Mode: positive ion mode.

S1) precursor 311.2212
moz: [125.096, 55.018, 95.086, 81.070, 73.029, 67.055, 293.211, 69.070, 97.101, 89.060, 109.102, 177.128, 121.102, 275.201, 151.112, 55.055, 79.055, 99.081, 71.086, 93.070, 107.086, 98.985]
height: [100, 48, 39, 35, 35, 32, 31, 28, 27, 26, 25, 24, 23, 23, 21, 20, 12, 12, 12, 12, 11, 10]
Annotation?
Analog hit: FA 18:2;O | [M+H]+ | delta +13.9793 | +O -H2. Likely C18H30O4, observed as [M+H]+. Treat the relationship as a lead only. RT = 258 s.
Peak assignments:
55.018 C3H3O+
55.055 C4H7+
67.055 C5H7+
69.070 C5H9+
71.086 C5H11+
79.055 C6H7+
81.070 C6H9+
93.070 C7H9+
95.086 C7H11+
97.101 C7H13+
99.081 C6H11O+
107.086 C8H11+
109.102 C8H13+
121.102 C9H13+
125.096 C8H13O+
151.112 C10H15O+
177.128 C12H17O+
275.201 C18H27O2+ loss of 2 H2O
293.211 C18H29O3+ loss of H2O

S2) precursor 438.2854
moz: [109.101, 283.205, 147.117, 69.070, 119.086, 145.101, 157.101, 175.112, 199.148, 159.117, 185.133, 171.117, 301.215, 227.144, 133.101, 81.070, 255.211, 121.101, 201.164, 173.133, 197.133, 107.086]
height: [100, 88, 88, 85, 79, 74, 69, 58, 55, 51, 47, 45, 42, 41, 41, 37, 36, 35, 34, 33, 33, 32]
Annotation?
C24H40NO6+; most likely C24H36O6 as [M+NH4]+. No structure assigned. Confidence 0.99. RT = 258 s.
Peak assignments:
69.070 C5H9+
81.070 C6H9+
107.086 C8H11+
109.101 C8H13+
119.086 C9H11+
121.101 C9H13+
133.101 C10H13+
145.101 C11H13+
147.117 C11H15+
157.101 C12H13+
159.117 C12H15+
171.117 C13H15+
173.133 C13H17+
175.112 C12H15O+
185.133 C14H17+
197.133 C15H17+
199.148 C15H19+
201.164 C15H21+
227.144 C16H19O+
255.211 C19H27+
301.215 C20H29O2+

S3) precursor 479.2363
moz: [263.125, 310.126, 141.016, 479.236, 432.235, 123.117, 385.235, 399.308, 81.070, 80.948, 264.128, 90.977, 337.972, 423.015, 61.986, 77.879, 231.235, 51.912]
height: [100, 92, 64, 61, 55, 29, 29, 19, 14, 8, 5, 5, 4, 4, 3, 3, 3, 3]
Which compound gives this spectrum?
C22H36N2NaO8+; most likely C22H36N2O8 as [M+Na]+. No structure assigned. Likely class: Prenol lipids. Confidence 0.91. RT = 293 s.
Peak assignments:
81.070 C6H9+
123.117 C9H15+
141.016 C4H6NaO4+
310.126 C13H21NNaO6+
385.235 C19H33N2O6+ loss of C3H3NaO2
479.236 C22H36N2NaO8+ (precursor)

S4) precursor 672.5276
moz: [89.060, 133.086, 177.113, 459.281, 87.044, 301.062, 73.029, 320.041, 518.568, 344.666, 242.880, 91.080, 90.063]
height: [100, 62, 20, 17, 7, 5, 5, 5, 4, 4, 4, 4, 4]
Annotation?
C34H74NO11+; most likely C34H70O11 as [M+NH4]+. No structure assigned. Likely class: Organooxygen compounds. Confidence 0.91. RT = 318 s.
Candidates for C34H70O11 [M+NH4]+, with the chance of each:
CCCCCCCCCCCCCCOCCOCCOCCOCCOCCOCCOCCOCCOCCOCCO (0.28)
CCCCCCCCCCCCC(C)OCCOCCOCCOCCOCCOCCOCCOCCOCCOCCO (in silico) (0.05)
something else (0.67)
Peak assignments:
73.029 C3H5O2+
87.044 C4H7O2+
89.060 C4H9O2+
133.086 C6H13O3+
177.113 C8H17O4+
459.281 C20H43O11+

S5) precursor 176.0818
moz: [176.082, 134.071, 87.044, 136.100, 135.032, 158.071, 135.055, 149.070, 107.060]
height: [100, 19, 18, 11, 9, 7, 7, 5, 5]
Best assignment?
Composition C9H10N3O+; not identified further. Confidence 0.94. RT = 364 s.
Peak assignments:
107.060 C6H7N2+ loss of C3H3NO
134.071 C7H8N3+ loss of C2H2O
135.055 C7H7N2O+ loss of C2H3N
149.070 C8H9N2O+ loss of HCN
158.071 C9H8N3+ loss of H2O
176.082 C9H10N3O+ (precursor)

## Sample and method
Source given for the study: environmental samples
Mass spectrometer: Q Exactive
Preparation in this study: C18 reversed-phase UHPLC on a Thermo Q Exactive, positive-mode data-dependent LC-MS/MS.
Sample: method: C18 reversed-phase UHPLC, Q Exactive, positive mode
Dataset: EMP 500 Metabolomics
